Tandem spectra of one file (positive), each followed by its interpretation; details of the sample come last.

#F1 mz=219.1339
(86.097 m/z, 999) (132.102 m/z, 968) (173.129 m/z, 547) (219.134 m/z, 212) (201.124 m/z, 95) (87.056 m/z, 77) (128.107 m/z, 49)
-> C9H19N2O4+; most likely C9H18N2O4 as [M+H]+. No structure assigned. Class: Carboxylic acids and derivatives. Confidence 0.96. RT = 2.9 min.
Possible structures for C9H18N2O4 [M+H]+ (probability): Serylleucine, CC(C)CC(NC(=O)C(N)CO)C(=O)O (0.30) | Ser-Ile, CCC(C)C(NC(=O)C(N)CO)C(=O)O (0.06) | something else (0.64)
Peak formulas, by exact mass: m/z 86.097 C5H12N+ | m/z 87.056 C3H7N2O+ | m/z 128.107 C7H14NO+ | m/z 132.102 C6H14NO2+ | m/z 173.129 C8H17N2O2+ | m/z 201.124 C9H17N2O3+ | m/z 219.134 precursor

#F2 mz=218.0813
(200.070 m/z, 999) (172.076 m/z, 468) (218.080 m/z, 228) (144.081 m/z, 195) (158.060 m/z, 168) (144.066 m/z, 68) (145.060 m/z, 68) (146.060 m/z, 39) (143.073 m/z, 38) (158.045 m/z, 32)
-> C12H12NO3+; most likely C12H11NO3 as [M+H]+. No structure assigned. Confidence 0.86. RT = 3.7 min.
Peak formulas, by exact mass: m/z 144.081 C10H10N+ | m/z 158.060 C10H8NO+ | m/z 172.076 C11H10NO+ | m/z 200.070 C12H10NO2+ | m/z 218.080 precursor

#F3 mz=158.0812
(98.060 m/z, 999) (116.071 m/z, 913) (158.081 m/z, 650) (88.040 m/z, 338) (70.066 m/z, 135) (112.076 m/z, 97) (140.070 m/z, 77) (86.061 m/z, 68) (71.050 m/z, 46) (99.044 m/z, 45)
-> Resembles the [M+H]+ spectrum of N-acetyl-dl-glutamic acid (CC(=O)NC(CCC(=O)O)C(=O)O, m/z 190.0710); the precursor differs by -O2. (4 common, 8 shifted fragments) That gives C7H11NO3 ([M+H]+). Treat the relationship as a lead only. RT = 2.8 min.
Peak formulas, by exact mass: m/z 70.066 C4H8N+ | m/z 86.061 C4H8NO+ | m/z 88.040 C3H6NO2+ | m/z 98.060 C5H8NO+ | m/z 112.076 C6H10NO+ | m/z 116.071 C5H10NO2+ | m/z 140.070 C7H10NO2+ | m/z 158.081 precursor

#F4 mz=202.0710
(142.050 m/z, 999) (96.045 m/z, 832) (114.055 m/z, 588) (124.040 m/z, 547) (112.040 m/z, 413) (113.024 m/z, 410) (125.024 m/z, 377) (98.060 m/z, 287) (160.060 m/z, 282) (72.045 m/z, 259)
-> Ion formula C8H12NO5+; adduct and structure open. Confidence 1.00. RT = 3.6 min.
Peak formulas, by exact mass: m/z 72.045 C3H6NO+ | m/z 96.045 C5H6NO+ | m/z 98.060 C5H8NO+ | m/z 112.040 C5H6NO2+ | m/z 113.024 C5H5O3+ | m/z 114.055 C5H8NO2+ | m/z 124.040 C6H6NO2+ | m/z 125.024 C6H5O3+ | m/z 142.050 C6H8NO3+ | m/z 160.060 C6H10NO4+

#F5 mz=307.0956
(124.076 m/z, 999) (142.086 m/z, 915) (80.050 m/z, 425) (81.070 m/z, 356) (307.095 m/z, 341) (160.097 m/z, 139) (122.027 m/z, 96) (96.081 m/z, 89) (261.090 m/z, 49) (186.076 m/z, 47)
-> C11H19N2O6S+; most likely C11H18N2O6S as [M+H]+. No structure assigned. Class: Carboxylic acids and derivatives. Confidence 0.87. RT = 3.6 min.
Peak formulas, by exact mass: m/z 80.050 C5H6N+ | m/z 81.070 C6H9+ | m/z 96.081 C6H10N+ | m/z 122.027 C3H8NO2S+ | m/z 124.076 C7H10NO+ | m/z 142.086 C7H12NO2+ | m/z 160.097 C7H14NO3+ | m/z 186.076 C8H12NO4+ | m/z 261.090 C10H17N2O4S+ | m/z 307.095 precursor

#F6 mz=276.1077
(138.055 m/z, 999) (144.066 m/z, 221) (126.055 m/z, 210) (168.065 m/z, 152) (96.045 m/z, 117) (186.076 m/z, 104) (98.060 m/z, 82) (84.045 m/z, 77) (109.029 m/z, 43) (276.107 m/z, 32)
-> Ion formula C11H18NO7+; adduct and structure open. Class: Organooxygen compounds. Confidence 1.00. RT = 2.8 min.
Peak formulas, by exact mass: m/z 84.045 C4H6NO+ | m/z 96.045 C5H6NO+ | m/z 98.060 C5H8NO+ | m/z 109.029 C6H5O2+ | m/z 126.055 C6H8NO2+ | m/z 138.055 C7H8NO2+ | m/z 144.066 C6H10NO3+ | m/z 168.065 C8H10NO3+ | m/z 186.076 C8H12NO4+ | m/z 276.107 precursor

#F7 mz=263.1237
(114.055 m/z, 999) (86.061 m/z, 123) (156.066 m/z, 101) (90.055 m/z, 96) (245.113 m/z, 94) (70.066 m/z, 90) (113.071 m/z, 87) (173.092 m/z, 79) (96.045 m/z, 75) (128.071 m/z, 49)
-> Ion formula C10H19N2O6+; adduct and structure open. Class: Carboxylic acids and derivatives. Confidence 1.00. RT = 2.9 min.
Peak formulas, by exact mass: m/z 70.066 C4H8N+ | m/z 86.061 C4H8NO+ | m/z 90.055 C3H8NO2+ | m/z 96.045 C5H6NO+ | m/z 113.071 C5H9N2O+ | m/z 114.055 C5H8NO2+ | m/z 128.071 C6H10NO2+ | m/z 156.066 C7H10NO3+ | m/z 173.092 C7H13N2O3+ | m/z 245.113 C10H17N2O5+

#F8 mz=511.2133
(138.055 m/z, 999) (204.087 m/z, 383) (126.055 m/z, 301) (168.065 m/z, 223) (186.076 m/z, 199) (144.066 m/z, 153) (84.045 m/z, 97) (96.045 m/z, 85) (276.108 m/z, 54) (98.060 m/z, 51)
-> Ion formula C20H35N2O13+; adduct and structure open. Class: Organooxygen compounds. Confidence 1.00. RT = 3.7 min.
Peak formulas, by exact mass: m/z 84.045 C4H6NO+ | m/z 96.045 C5H6NO+ | m/z 98.060 C5H8NO+ | m/z 126.055 C6H8NO2+ | m/z 138.055 C7H8NO2+ | m/z 144.066 C6H10NO3+ | m/z 168.065 C8H10NO3+ | m/z 186.076 C8H12NO4+ | m/z 204.087 C8H14NO5+ | m/z 276.108 C11H18NO7+

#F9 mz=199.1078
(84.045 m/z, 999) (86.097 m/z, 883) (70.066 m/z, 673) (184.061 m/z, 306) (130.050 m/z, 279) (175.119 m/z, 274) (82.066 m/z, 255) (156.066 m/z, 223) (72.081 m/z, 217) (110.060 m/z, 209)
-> Ion formula C9H15N2O3+; adduct and structure open. Confidence 0.99. RT = 4.0 min.
Peak formulas, by exact mass: m/z 70.066 C4H8N+ | m/z 72.081 C4H10N+ | m/z 82.066 C5H8N+ | m/z 84.045 C4H6NO+ | m/z 86.097 C5H12N+ | m/z 110.060 C6H8NO+ | m/z 130.050 C5H8NO3+ | m/z 156.066 C7H10NO3+

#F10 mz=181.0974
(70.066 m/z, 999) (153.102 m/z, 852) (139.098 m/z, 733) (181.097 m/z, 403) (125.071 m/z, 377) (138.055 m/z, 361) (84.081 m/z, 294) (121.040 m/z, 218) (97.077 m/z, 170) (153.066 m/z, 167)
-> Ion formula C9H13N2O2+; adduct and structure open. Confidence 0.96. RT = 3.8 min.
Peak formulas, by exact mass: m/z 70.066 C4H8N+ | m/z 84.081 C5H10N+ | m/z 97.077 C5H9N2+ | m/z 121.040 C6H5N2O+ | m/z 125.071 C6H9N2O+ | m/z 138.055 C7H8NO2+ | m/z 153.066 C7H9N2O2+ | m/z 153.102 C8H13N2O+ | m/z 181.097 precursor

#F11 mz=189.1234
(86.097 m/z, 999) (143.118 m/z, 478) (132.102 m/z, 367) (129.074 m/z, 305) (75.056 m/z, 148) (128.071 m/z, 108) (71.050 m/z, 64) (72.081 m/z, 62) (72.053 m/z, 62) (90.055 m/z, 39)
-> C8H17N2O3+; most likely C8H16N2O3 as [M+H]+. No structure assigned. Confidence 0.93. RT = 3.0 min.
Possible structures for C8H16N2O3 [M+H]+ (probability): Gly-Ile, CCC(C)C(NC(=O)CN)C(=O)O (0.15) | Gly-Leu, CC(C)CC(NC(=O)CN)C(=O)O (0.12) | something else (0.73)
Peak formulas, by exact mass: m/z 71.050 C4H7O+ | m/z 72.081 C4H10N+ | m/z 75.056 C2H7N2O+ | m/z 86.097 C5H12N+ | m/z 128.071 C6H10NO2+ | m/z 132.102 C6H14NO2+ | m/z 143.118 C7H15N2O+

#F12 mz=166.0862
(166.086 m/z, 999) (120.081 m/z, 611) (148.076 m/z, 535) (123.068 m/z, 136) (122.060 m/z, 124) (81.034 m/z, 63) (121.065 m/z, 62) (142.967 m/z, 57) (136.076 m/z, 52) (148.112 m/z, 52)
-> C9H12NO2+; most likely C9H11NO2 as [M+H]+. No structure assigned. Confidence 0.84. RT = 3.2 min.
Peak formulas, by exact mass: m/z 81.034 C5H5O+ | m/z 120.081 C8H10N+ | m/z 121.065 C8H9O+ | m/z 122.060 C7H8NO+ | m/z 123.068 C7H9NO+• | m/z 136.076 C8H10NO+ | m/z 148.076 C9H10NO+ | m/z 166.086 precursor

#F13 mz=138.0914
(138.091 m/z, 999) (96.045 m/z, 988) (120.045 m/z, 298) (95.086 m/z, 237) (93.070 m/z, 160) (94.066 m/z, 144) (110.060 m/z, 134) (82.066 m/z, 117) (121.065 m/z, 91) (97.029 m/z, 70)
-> Ion formula C8H12NO+; adduct and structure open. Confidence 1.00. RT = 3.9 min.
Peak formulas, by exact mass: m/z 82.066 C5H8N+ | m/z 93.070 C7H9+ | m/z 94.066 C6H8N+ | m/z 95.086 C7H11+ | m/z 96.045 C5H6NO+ | m/z 110.060 C6H8NO+ | m/z 121.065 C8H9O+ | m/z 138.091 precursor

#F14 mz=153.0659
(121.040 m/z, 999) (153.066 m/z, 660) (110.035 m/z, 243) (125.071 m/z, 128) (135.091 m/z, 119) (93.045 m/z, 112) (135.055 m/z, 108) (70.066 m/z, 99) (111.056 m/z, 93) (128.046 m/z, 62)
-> C7H9N2O2+; most likely C7H8N2O2 as [M+H]+. No structure assigned. Confidence 0.85. RT = 2.8 min.
Peak formulas, by exact mass: m/z 70.066 C4H8N+ | m/z 93.045 C5H5N2+ | m/z 111.056 C5H7N2O+ | m/z 121.040 C6H5N2O+ | m/z 125.071 C6H9N2O+ | m/z 135.055 C7H7N2O+ | m/z 153.066 precursor

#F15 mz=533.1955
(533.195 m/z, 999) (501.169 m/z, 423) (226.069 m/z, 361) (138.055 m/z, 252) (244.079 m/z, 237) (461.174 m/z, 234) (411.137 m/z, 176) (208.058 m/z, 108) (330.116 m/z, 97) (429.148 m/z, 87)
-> C20H34N2NaO13+; most likely C20H34N2O13 as [M+Na]+. No structure assigned. Class: Organooxygen compounds. Confidence 0.99. RT = 3.8 min.
Possible structures for C20H34N2O13 [M+Na]+ (probability): COC1OC(CO)C(OC2OC(CO)C(O)C(O)C2NC(C)=O)C(OC(C)C(=O)O)C1NC(C)=O (in silico) (0.18) | something else (0.82)
Peak formulas, by exact mass: m/z 138.055 C7H8NO2+ | m/z 208.058 C8H11NNaO4+ | m/z 226.069 C8H13NNaO5+ | m/z 244.079 C8H15NNaO6+ | m/z 330.116 C12H21NNaO8+ | m/z 411.137 C16H24N2NaO9+ | m/z 429.148 C16H26N2NaO10+ | m/z 461.174 C17H30N2NaO11+ | m/z 501.169 C19H30N2NaO12+ | m/z 533.195 precursor

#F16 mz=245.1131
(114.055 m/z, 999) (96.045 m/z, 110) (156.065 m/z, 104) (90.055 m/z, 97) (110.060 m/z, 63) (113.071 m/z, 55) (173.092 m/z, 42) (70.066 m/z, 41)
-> Ion formula C10H17N2O5+; adduct and structure open. Class: Carboxylic acids and derivatives. Confidence 0.99. RT = 2.8 min.
Peak formulas, by exact mass: m/z 70.066 C4H8N+ | m/z 90.055 C3H8NO2+ | m/z 96.045 C5H6NO+ | m/z 110.060 C6H8NO+ | m/z 113.071 C5H9N2O+ | m/z 114.055 C5H8NO2+ | m/z 156.065 C7H10NO3+ | m/z 173.092 C7H13N2O3+

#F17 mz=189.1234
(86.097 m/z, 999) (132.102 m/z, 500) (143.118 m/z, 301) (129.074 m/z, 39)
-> C8H17N2O3+; most likely C8H16N2O3 as [M+H]+. No structure assigned. Class: Carboxylic acids and derivatives. Confidence 0.98. RT = 3.4 min.
Possible structures for C8H16N2O3 [M+H]+ (probability): Gly-Ile, CCC(C)C(NC(=O)CN)C(=O)O (0.16) | Gly-Leu, CC(C)CC(NC(=O)CN)C(=O)O (0.12) | something else (0.72)
Peak formulas, by exact mass: m/z 86.097 C5H12N+ | m/z 132.102 C6H14NO2+ | m/z 143.118 C7H15N2O+

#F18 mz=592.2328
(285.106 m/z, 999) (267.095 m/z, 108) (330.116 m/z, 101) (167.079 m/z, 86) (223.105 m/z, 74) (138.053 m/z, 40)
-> Not annotated. RT = 3.0 min

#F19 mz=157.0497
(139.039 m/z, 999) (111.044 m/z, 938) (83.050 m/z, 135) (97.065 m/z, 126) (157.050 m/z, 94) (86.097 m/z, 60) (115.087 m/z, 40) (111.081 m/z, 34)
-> C7H9O4+; most likely C7H8O4 as [M+H]+. No structure assigned. Confidence 0.95. RT = 3.8 min.
Peak formulas, by exact mass: m/z 83.050 C5H7O+ | m/z 111.044 C6H7O2+ | m/z 139.039 C7H7O3+ | m/z 157.050 precursor

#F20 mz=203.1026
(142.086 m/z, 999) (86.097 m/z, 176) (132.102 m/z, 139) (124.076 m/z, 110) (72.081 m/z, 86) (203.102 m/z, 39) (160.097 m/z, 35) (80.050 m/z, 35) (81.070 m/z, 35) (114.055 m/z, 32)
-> Ion formula C8H15N2O4+; adduct and structure open. Confidence 1.00. RT = 3.1 min.
Possible structures for C8H14N2O4 [M+H]+ (probability): 2-[[(2S)-2-acetamidopropanoyl]amino]propanoic acid, CC(=O)NC(C)C(=O)NC(C)C(=O)O (0.12) | 2-(3-acetamidopropanoylamino)propanoic acid, CC(=O)NCCC(=O)NC(C)C(=O)O (in silico) (0.04) | something else (0.84)
Peak formulas, by exact mass: m/z 72.081 C4H10N+ | m/z 86.097 C5H12N+ | m/z 124.076 C7H10NO+ | m/z 132.102 C6H14NO2+ | m/z 142.086 C7H12NO2+ | m/z 203.102 precursor

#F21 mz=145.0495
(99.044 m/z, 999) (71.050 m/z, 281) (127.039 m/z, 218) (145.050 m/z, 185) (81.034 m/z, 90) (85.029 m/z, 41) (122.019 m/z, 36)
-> Ion formula C6H9O4+; adduct and structure open. Confidence 1.00. RT = 3.1 min.
Peak formulas, by exact mass: m/z 71.050 C4H7O+ | m/z 81.034 C5H5O+ | m/z 85.029 C4H5O2+ | m/z 99.044 C5H7O2+ | m/z 127.039 C6H7O3+ | m/z 145.050 precursor

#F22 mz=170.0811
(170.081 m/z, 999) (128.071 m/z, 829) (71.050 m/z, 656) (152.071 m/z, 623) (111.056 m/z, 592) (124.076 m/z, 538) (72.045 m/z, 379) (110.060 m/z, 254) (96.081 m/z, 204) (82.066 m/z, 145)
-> Ion formula C8H12NO3+; adduct and structure open. Confidence 1.00. RT = 2.8 min.
Peak formulas, by exact mass: m/z 71.050 C4H7O+ | m/z 72.045 C3H6NO+ | m/z 82.066 C5H8N+ | m/z 96.081 C6H10N+ | m/z 110.060 C6H8NO+ | m/z 124.076 C7H10NO+ | m/z 128.071 C6H10NO2+ | m/z 152.071 C8H10NO2+ | m/z 170.081 precursor

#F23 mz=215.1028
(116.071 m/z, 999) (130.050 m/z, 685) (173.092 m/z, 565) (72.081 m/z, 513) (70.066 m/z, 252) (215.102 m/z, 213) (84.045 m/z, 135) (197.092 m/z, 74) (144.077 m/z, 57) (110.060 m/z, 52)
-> Ion formula C9H15N2O4+; adduct and structure open. Class: Carboxylic acids and derivatives. May be an in-source fragment. Confidence 0.99. RT = 3.5 min.
Peak formulas, by exact mass: m/z 70.066 C4H8N+ | m/z 72.081 C4H10N+ | m/z 84.045 C4H6NO+ | m/z 110.060 C6H8NO+ | m/z 116.071 C5H10NO2+ | m/z 130.050 C5H8NO3+ | m/z 173.092 C7H13N2O3+ | m/z 197.092 C9H13N2O3+ | m/z 215.102 precursor

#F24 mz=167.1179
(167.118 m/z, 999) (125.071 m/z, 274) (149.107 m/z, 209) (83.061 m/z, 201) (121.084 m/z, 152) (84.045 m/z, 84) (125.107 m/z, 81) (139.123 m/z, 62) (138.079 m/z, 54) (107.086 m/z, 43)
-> C9H15N2O+; most likely C9H14N2O as [M+H]+. No structure assigned. Confidence 0.73. RT = 3.5 min.
Peak formulas, by exact mass: m/z 83.061 C4H7N2+ | m/z 84.045 C4H6NO+ | m/z 107.086 C8H11+ | m/z 125.071 C6H9N2O+ | m/z 125.107 C7H13N2+ | m/z 138.079 C7H10N2O+• | m/z 139.123 C8H15N2+ | m/z 149.107 C9H13N2+ | m/z 167.118 precursor

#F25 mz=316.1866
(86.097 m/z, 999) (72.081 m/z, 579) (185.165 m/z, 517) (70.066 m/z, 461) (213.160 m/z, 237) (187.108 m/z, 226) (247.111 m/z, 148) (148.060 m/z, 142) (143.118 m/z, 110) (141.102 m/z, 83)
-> C14H26N3O5+; most likely C14H25N3O5 as [M+H]+. No structure assigned. Confidence 0.98. RT = 3.6 min.
Peak formulas, by exact mass: m/z 70.066 C4H8N+ | m/z 72.081 C4H10N+ | m/z 86.097 C5H12N+ | m/z 141.102 C7H13N2O+ | m/z 143.118 C7H15N2O+ | m/z 148.060 C5H10NO4+ | m/z 185.165 C10H21N2O+ | m/z 187.108 C8H15N2O3+ | m/z 213.160 C11H21N2O2+

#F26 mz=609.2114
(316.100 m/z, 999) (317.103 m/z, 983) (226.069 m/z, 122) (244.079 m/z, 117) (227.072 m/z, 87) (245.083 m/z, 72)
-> Ion formula C22H38N2NaO16+; adduct and structure open. Class: Organooxygen compounds. Confidence 0.98. RT = 3.4 min.
Peak formulas, by exact mass: m/z 226.069 C8H13NNaO5+ | m/z 244.079 C8H15NNaO6+ | m/z 316.100 C11H19NNaO8+ | m/z 317.103 C17H17O6+

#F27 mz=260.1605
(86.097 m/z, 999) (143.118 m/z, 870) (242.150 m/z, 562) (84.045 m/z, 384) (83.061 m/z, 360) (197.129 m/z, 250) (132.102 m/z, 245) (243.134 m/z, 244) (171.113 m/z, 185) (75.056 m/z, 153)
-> C11H22N3O4+; most likely C11H21N3O4 as [M+H]+. No structure assigned. Class: Carboxylic acids and derivatives. Confidence 0.99. RT = 3.3 min.
Possible structures for C11H21N3O4 [M+H]+ (probability): Gln-Ile, CCC(C)C(NC(=O)C(N)CCC(N)=O)C(=O)O (0.13) | Gln-Leu, CC(C)CC(NC(=O)C(N)CCC(N)=O)C(=O)O (0.04) | something else (0.83)
Peak formulas, by exact mass: m/z 75.056 C2H7N2O+ | m/z 83.061 C4H7N2+ | m/z 84.045 C4H6NO+ | m/z 86.097 C5H12N+ | m/z 132.102 C6H14NO2+ | m/z 143.118 C7H15N2O+ | m/z 171.113 C8H15N2O2+ | m/z 197.129 C10H17N2O2+ | m/z 242.150 C11H20N3O3+ | m/z 243.134 C11H19N2O4+

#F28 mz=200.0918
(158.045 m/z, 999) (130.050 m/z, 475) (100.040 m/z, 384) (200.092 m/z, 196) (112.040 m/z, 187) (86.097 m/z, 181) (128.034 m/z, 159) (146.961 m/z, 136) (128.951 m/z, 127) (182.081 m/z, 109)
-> Ion formula C9H14NO4+; adduct and structure open. Confidence 0.99. RT = 3.1 min.
Peak formulas, by exact mass: m/z 86.097 C5H12N+ | m/z 100.040 C4H6NO2+ | m/z 112.040 C5H6NO2+ | m/z 128.034 C5H6NO3+ | m/z 130.050 C5H8NO3+ | m/z 158.045 C6H8NO4+ | m/z 182.081 C9H12NO3+ | m/z 200.092 precursor

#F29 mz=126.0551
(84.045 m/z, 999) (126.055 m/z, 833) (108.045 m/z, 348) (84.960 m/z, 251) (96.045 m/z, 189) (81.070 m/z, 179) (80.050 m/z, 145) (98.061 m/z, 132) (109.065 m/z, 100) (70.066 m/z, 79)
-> Ion formula C6H8NO2+; adduct and structure open. May be an in-source fragment. Confidence 0.95. RT = 3.0 min.
Peak formulas, by exact mass: m/z 70.066 C4H8N+ | m/z 80.050 C5H6N+ | m/z 84.045 C4H6NO+ | m/z 96.045 C5H6NO+ | m/z 98.061 C5H8NO+ | m/z 108.045 C6H6NO+ | m/z 126.055 precursor

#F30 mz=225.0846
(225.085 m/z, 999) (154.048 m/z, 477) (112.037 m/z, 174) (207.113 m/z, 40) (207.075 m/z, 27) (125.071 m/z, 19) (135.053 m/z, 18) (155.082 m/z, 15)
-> C8H14N2NaO4+; most likely C8H14N2O4 as [M+Na]+. No structure assigned. Class: Carboxylic acids and derivatives. Confidence 0.95. RT = 3.5 min.
Possible structures for C8H14N2O4 [M+Na]+ (probability): Hydroxyprolyl-Alanine, CC(NC(=O)C1CC(O)CN1)C(=O)O (0.13) | 2-[[(2S)-2-acetamidopropanoyl]amino]propanoic acid, CC(=O)NC(C)C(=O)NC(C)C(=O)O (0.12) | something else (0.75)
Peak formulas, by exact mass: m/z 112.037 C3H7NNaO2+ | m/z 154.048 C5H9NNaO3+ | m/z 207.075 C8H12N2NaO3+ | m/z 225.085 precursor

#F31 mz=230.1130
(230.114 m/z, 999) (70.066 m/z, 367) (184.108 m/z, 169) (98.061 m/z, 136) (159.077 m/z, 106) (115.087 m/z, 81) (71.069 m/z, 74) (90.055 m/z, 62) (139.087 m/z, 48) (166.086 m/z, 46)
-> Ion formula C9H16N3O4+; adduct and structure open. Class: Carboxylic acids and derivatives. Confidence 0.99. RT = 3.8 min.
Peak formulas, by exact mass: m/z 70.066 C4H8N+ | m/z 90.055 C3H8NO2+ | m/z 98.061 C5H8NO+ | m/z 115.087 C5H11N2O+ | m/z 139.087 C7H11N2O+ | m/z 159.077 C6H11N2O3+ | m/z 184.108 C8H14N3O2+ | m/z 230.114 precursor

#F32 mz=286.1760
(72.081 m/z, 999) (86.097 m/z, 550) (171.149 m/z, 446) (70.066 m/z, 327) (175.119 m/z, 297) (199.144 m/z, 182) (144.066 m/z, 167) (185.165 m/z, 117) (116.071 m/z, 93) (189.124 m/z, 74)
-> C13H24N3O4+; most likely C13H23N3O4 as [M+H]+. No structure assigned. Confidence 0.96. RT = 3.1 min.
Peak formulas, by exact mass: m/z 70.066 C4H8N+ | m/z 72.081 C4H10N+ | m/z 86.097 C5H12N+ | m/z 116.071 C5H10NO2+ | m/z 144.066 C6H10NO3+ | m/z 171.149 C9H19N2O+ | m/z 185.165 C10H21N2O+ | m/z 189.124 C8H17N2O3+ | m/z 199.144 C10H19N2O2+

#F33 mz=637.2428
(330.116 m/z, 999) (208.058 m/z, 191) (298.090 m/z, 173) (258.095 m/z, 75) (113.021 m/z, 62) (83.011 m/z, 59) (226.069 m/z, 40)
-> Ion formula C24H42N2NaO16+; adduct and structure open. Class: Organooxygen compounds. Confidence 0.96. RT = 2.9 min.
Peak formulas, by exact mass: m/z 83.011 C2H4NaO2+ | m/z 113.021 C3H6NaO3+ | m/z 208.058 C8H11NNaO4+ | m/z 226.069 C8H13NNaO5+ | m/z 258.095 C9H17NNaO6+ | m/z 298.090 C11H17NNaO7+ | m/z 330.116 C12H21NNaO8+

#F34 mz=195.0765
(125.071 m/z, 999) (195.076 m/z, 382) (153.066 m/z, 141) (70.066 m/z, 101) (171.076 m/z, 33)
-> Ion formula C9H11N2O3+; adduct and structure open. Confidence 1.00. RT = 2.9 min.
Peak formulas, by exact mass: m/z 70.066 C4H8N+ | m/z 125.071 C6H9N2O+ | m/z 153.066 C7H9N2O2+ | m/z 195.076 precursor

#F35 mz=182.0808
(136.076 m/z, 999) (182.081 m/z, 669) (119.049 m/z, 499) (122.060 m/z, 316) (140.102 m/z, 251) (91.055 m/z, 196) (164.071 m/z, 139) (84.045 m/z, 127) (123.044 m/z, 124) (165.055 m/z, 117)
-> C9H12NO3+; most likely C9H11NO3 as [M+H]+. No structure assigned. Confidence 0.85. RT = 3.2 min.
Possible structures for C9H11NO3 [M+H]+ (probability): Tyrosine, NC(Cc1ccc(O)cc1)C(=O)O (0.44) | o-Tyrosine, NC(Cc1ccccc1O)C(=O)O (0.04) | something else (0.52)
Peak formulas, by exact mass: m/z 84.045 C4H6NO+ | m/z 91.055 C7H7+ | m/z 119.049 C8H7O+ | m/z 122.060 C7H8NO+ | m/z 123.044 C7H7O2+ | m/z 136.076 C8H10NO+ | m/z 164.071 C9H10NO2+ | m/z 165.055 C9H9O3+ | m/z 182.081 precursor

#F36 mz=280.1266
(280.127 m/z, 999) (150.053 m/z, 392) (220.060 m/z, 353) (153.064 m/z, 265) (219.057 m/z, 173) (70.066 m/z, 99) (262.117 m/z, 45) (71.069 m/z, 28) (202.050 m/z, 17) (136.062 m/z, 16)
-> Unassigned. RT = 3.5 min

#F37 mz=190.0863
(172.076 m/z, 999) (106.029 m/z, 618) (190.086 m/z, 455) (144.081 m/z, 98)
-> Ion formula C11H12NO2+; adduct and structure open. Confidence 0.99. RT = 3.3 min.
Peak formulas, by exact mass: m/z 106.029 C6H4NO+ | m/z 144.081 C10H10N+ | m/z 172.076 C11H10NO+ | m/z 190.086 precursor

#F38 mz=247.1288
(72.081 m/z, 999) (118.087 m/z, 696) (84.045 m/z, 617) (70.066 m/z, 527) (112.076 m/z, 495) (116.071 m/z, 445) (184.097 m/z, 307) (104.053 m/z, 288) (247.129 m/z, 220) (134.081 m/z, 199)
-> C10H19N2O5+; most likely C10H18N2O5 as [M+H]+. No structure assigned. Class: Carboxylic acids and derivatives. Confidence 0.97. RT = 3.9 min.
Possible structures for C10H18N2O5 [M+H]+ (probability): gamma-glutamylvaline, CC(C)C(NC(=O)CCC(N)C(=O)O)C(=O)O (0.23) | 2-amino-5-[[(1S)-1-carboxybutyl]amino]-5-oxopentanoic acid, CCCC(NC(=O)CCC(N)C(=O)O)C(=O)O (0.17) | something else (0.60)
Peak formulas, by exact mass: m/z 70.066 C4H8N+ | m/z 72.081 C4H10N+ | m/z 84.045 C4H6NO+ | m/z 112.076 C6H10NO+ | m/z 116.071 C5H10NO2+ | m/z 118.087 C5H12NO2+ | m/z 134.081 C5H12NO3+ | m/z 184.097 C9H14NO3+ | m/z 247.129 precursor

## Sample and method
Instrument: Q Exactive
Extract: ethyl acetate
Run type: medium control
Medium: modified MYM agar
Data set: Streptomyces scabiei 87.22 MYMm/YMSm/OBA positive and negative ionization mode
Keywords: plant pathogen Streptomyces scabiei
